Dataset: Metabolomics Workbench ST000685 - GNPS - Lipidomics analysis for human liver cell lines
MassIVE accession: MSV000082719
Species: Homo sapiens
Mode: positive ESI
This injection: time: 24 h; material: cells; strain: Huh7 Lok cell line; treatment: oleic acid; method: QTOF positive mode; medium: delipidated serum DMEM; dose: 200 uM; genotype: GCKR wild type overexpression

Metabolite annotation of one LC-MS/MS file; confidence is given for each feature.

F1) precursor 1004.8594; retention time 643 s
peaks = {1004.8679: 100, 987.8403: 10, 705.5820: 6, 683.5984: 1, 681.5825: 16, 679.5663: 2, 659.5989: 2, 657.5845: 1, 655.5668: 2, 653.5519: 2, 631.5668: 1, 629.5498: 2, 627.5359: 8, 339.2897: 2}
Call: [M+NH4]+ of TG 62:8, C65H110O6 (rule-based lipid annotation).
Peaks:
1004.8679: precursor
987.8403: C65H111O6+
705.5820: C47H77O4+
683.5984: C45H79O4+
681.5825: C45H77O4+
679.5663: C45H75O4+
659.5989: C43H79O4+
657.5845: C43H77O4+
655.5668: C43H75O4+
653.5519: C43H73O4+
631.5668: C41H75O4+
629.5498: C41H73O4+
627.5359: C41H71O4+
339.2897: C21H39O3+

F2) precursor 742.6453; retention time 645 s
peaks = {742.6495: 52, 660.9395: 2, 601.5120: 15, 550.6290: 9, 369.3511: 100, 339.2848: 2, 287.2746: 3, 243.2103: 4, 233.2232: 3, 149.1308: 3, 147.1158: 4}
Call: Composition C51H84NO2+; not identified further. Likely class: Steroids and steroid derivatives.
Peaks:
742.6495: precursor
369.3511: C27H45+

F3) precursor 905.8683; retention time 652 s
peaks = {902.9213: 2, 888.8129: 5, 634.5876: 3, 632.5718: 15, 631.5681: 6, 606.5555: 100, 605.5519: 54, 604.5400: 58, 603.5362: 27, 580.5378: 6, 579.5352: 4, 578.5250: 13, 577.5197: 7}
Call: Not annotated.

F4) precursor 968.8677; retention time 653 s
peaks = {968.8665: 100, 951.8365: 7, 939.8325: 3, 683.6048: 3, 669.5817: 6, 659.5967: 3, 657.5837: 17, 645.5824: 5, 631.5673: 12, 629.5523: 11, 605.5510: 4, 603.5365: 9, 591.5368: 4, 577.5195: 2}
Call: Composition C62H114NO6+; not identified further. Likely class: Glycerolipids.
Peaks:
968.8665: precursor
951.8365: C62H111O6+
939.8325: C61H111O6+
669.5817: C44H77O4+
659.5967: C43H79O4+
657.5837: C43H77O4+
645.5824: C42H77O4+
631.5673: C41H75O4+
629.5523: C41H73O4+
605.5510: C39H73O4+
603.5365: C39H71O4+
577.5195: C37H69O4+

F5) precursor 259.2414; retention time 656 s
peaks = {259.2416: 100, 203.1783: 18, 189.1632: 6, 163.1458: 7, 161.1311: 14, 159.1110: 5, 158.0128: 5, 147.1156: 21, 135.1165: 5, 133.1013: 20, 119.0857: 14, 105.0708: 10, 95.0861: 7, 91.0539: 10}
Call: Composition C19H31+; not identified further.
Peaks:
259.2416: precursor
203.1783: C15H23+
189.1632: C14H21+
161.1311: C12H17+
147.1156: C11H15+
135.1165: C10H15+
133.1013: C10H13+
119.0857: C9H11+
105.0708: C8H9+
95.0861: C7H11+
91.0539: C7H7+

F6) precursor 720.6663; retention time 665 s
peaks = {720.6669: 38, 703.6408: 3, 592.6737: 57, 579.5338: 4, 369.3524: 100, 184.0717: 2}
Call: CE 22:3, C49H82O2, [M+NH4]+; cholesteryl ester by its class-specific fragments. The chain is known only by its carbons and double bonds.
Peaks:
720.6669: precursor
369.3524: C27H45+

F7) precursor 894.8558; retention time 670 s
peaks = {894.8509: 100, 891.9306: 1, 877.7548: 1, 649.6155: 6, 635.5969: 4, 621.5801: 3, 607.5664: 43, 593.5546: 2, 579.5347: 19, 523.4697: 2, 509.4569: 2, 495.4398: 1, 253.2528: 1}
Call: C56H112NO6+; most likely C56H108O6 as [M+NH4]+. No structure assigned. Likely class: Glycerolipids.
Peaks:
894.8509: precursor
649.6155: C42H81O4+
635.5969: C41H79O4+
621.5801: C40H77O4+
607.5664: C39H75O4+
579.5347: C37H71O4+
509.4569: C32H61O4+

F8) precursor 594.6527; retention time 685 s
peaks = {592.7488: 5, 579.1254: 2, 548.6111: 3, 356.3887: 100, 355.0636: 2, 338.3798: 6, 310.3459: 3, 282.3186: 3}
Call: Composition C40H84NO+; not identified further.
Peaks:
356.3887: C23H50NO+
338.3798: C23H48N+
